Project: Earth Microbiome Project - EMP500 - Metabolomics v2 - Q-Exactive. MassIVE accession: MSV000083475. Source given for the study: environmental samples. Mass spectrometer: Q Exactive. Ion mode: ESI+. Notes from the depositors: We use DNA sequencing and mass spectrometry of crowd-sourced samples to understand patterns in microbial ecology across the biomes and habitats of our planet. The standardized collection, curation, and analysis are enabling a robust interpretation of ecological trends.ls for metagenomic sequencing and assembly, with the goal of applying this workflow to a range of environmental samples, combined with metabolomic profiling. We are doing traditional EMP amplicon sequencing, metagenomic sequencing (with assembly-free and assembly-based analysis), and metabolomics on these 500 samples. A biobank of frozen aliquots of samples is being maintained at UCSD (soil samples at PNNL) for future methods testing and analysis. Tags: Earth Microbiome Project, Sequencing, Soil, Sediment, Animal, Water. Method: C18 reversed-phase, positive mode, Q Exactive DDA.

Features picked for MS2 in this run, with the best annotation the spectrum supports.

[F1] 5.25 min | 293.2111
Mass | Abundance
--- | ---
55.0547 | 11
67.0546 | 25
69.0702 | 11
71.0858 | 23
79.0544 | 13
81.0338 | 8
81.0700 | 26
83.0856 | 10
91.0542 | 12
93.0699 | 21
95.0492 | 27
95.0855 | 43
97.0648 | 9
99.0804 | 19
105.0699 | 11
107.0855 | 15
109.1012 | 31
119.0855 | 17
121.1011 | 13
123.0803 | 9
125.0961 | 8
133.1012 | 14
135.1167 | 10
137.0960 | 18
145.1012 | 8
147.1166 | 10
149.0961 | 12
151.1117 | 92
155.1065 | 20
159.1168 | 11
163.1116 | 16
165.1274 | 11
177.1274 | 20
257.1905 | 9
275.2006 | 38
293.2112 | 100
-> The ion is C18H29O3+.
Peaks: 55.0547 C4H7+; 67.0546 C5H7+; 69.0702 C5H9+; 71.0858 C5H11+; 79.0544 C6H7+; 81.0338 C5H5O+; 81.0700 C6H9+; 83.0856 C6H11+; 91.0542 C7H7+; 93.0699 C7H9+; 95.0492 C6H7O+ (C12H22O2 lost); 95.0855 C7H11+ (C11H18O3 lost); 97.0648 C6H9O+ (C12H20O2 lost); 99.0804 C6H11O+ (C12H18O2 lost); 105.0699 C8H9+ (C10H20O3 lost); 107.0855 C8H11+ (C10H18O3 lost); 109.1012 C8H13+ (C10H16O3 lost); 119.0855 C9H11+ (C9H18O3 lost); 125.0961 C8H13O+ (C10H16O2 lost); 137.0960 C9H13O+ (C9H16O2 lost); 149.0961 C10H13O+ (C8H16O2 lost); 151.1117 C10H15O+ (C8H14O2 lost); 155.1065 C9H15O2+ (C9H14O lost); 163.1116 C11H15O+ (C7H14O2 lost); 165.1274 C11H17O+ (C7H12O2 lost); 177.1274 C12H17O+ (C6H12O2 lost); 257.1905 C18H25O+ (2 H2O lost); 275.2006 C18H27O2+ (H2O lost); 293.2112 C18H29O3+ (precursor)

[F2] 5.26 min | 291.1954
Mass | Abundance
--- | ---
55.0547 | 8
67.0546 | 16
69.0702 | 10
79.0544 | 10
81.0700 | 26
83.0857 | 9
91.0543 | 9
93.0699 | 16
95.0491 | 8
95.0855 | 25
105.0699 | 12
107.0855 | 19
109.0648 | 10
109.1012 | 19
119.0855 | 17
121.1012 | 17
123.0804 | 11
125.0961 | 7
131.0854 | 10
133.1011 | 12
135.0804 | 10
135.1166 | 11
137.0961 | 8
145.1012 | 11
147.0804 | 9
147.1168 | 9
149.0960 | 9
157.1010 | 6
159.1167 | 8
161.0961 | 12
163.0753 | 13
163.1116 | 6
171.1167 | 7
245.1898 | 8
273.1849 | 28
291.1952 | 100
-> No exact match. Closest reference: FA 18:2;O3 ([M+H-2H2O]+ 293.2111), shifted by -2.0157 (-H2). That gives C18H27O3+. Treat the relationship as a lead only.
Peaks: 55.0547 C4H7+; 67.0546 C5H7+; 69.0702 C5H9+; 79.0544 C6H7+; 81.0700 C6H9+; 83.0857 C6H11+; 91.0543 C7H7+; 93.0699 C7H9+ (C11H18O3 lost); 95.0491 C6H7O+ (C12H20O2 lost); 95.0855 C7H11+ (C11H16O3 lost); 105.0699 C8H9+ (C10H18O3 lost); 107.0855 C8H11+ (C10H16O3 lost); 109.0648 C7H9O+ (C11H18O2 lost); 109.1012 C8H13+ (C10H14O3 lost); 119.0855 C9H11+ (C9H16O3 lost); 125.0961 C8H13O+ (C10H14O2 lost); 137.0961 C9H13O+ (C9H14O2 lost); 147.0804 C10H11O+ (C8H16O2 lost); 149.0960 C10H13O+ (C8H14O2 lost); 161.0961 C11H13O+ (C7H14O2 lost); 163.1116 C11H15O+ (C7H12O2 lost); 171.1167 C13H15+ (C5H12O3 lost); 245.1898 C17H25O+ (CH2O2 lost); 273.1849 C18H25O2+ (H2O lost); 291.1952 C18H27O3+ (precursor)

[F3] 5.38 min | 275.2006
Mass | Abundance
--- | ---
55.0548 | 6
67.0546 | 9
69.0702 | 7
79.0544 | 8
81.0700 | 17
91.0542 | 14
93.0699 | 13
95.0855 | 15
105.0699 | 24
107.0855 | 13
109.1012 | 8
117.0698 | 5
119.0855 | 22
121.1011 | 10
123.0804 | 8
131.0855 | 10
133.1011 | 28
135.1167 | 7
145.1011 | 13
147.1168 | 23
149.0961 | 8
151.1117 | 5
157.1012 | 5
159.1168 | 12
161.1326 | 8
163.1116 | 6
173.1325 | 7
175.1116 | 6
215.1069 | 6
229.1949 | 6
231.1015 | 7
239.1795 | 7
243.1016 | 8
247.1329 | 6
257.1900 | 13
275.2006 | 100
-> The ion is C18H27O2+.
Peaks: 55.0548 C4H7+; 67.0546 C5H7+; 69.0702 C5H9+; 79.0544 C6H7+ (C12H20O2 lost); 81.0700 C6H9+ (C12H18O2 lost); 91.0542 C7H7+ (C11H20O2 lost); 93.0699 C7H9+ (C11H18O2 lost); 95.0855 C7H11+ (C11H16O2 lost); 105.0699 C8H9+ (C10H18O2 lost); 107.0855 C8H11+ (C10H16O2 lost); 109.1012 C8H13+ (C10H14O2 lost); 117.0698 C9H9+ (C9H18O2 lost); 119.0855 C9H11+ (C9H16O2 lost); 149.0961 C10H13O+ (C8H14O lost); 151.1117 C10H15O+ (C8H12O lost); 163.1116 C11H15O+ (C7H12O lost); 175.1116 C12H15O+ (C6H12O lost); 229.1949 C17H25+ (CH2O2 lost); 239.1795 C18H23+ (2 H2O lost); 257.1900 C18H25O+ (H2O lost); 275.2006 C18H27O2+ (precursor)

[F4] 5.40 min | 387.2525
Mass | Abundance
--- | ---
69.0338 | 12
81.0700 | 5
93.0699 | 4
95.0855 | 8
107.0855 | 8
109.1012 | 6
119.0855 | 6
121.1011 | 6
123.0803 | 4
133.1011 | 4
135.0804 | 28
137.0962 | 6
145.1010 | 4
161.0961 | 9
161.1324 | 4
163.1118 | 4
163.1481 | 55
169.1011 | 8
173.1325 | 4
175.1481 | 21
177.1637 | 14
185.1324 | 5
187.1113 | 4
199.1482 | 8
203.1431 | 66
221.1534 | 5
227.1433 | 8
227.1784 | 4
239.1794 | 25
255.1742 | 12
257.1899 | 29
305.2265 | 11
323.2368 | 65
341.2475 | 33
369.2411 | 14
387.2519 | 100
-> The ion is C24H35O4+.
Peaks: 69.0338 C4H5O+; 81.0700 C6H9+; 93.0699 C7H9+; 95.0855 C7H11+; 107.0855 C8H11+; 109.1012 C8H13+; 119.0855 C9H11+; 137.0962 C9H13O+; 161.0961 C11H13O+; 163.1118 C11H15O+; 163.1481 C12H19+; 169.1011 C13H13+; 175.1481 C13H19+; 177.1637 C13H21+; 185.1324 C14H17+; 187.1113 C13H15O+; 199.1482 C15H19+ (C9H16O4 lost); 203.1431 C14H19O+ (C10H16O3 lost); 221.1534 C14H21O2+ (C10H14O2 lost); 227.1433 C16H19O+ (C8H16O3 lost); 239.1794 C18H23+ (C6H12O4 lost); 255.1742 C18H23O+ (C6H12O3 lost); 257.1899 C18H25O+ (C6H10O3 lost); 305.2265 C23H29+ (CH6O4 lost); 323.2368 C23H31O+ (CH2O2 + H2O lost); 341.2475 C23H33O2+ (CH2O2 lost); 387.2519 C24H35O4+ (precursor)

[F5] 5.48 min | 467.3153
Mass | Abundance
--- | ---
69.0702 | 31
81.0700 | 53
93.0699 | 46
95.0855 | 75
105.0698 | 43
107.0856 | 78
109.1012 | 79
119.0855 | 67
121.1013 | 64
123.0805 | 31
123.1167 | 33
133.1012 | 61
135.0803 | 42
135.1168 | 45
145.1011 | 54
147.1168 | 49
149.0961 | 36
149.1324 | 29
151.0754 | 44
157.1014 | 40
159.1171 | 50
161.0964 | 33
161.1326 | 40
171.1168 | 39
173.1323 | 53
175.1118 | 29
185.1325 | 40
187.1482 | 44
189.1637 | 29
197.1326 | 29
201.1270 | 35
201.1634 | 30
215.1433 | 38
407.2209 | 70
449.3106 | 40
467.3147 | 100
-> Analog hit: enoxolone | CC1(C(=O)O)CCC2(C)CCC3(C)C(=CC(=O)C4C5(C)CCC(O)C(C)(C)C5CCC43C)C2C1 | [M+H-H2O]+ | delta +13.9793 | +O -H2. Ion formula C30H43O4+. The link is tentative.
Peaks: 69.0702 C5H9+; 81.0700 C6H9+; 93.0699 C7H9+; 95.0855 C7H11+; 105.0698 C8H9+; 107.0856 C8H11+; 109.1012 C8H13+; 119.0855 C9H11+; 149.0961 C10H13O+; 149.1324 C11H17+; 161.0964 C11H13O+; 171.1168 C13H15+; 175.1118 C12H15O+; 185.1325 C14H17+; 187.1482 C14H19+; 189.1637 C14H21+; 201.1270 C14H17O+; 201.1634 C15H21+; 215.1433 C15H19O+; 467.3147 C30H43O4+ (precursor)
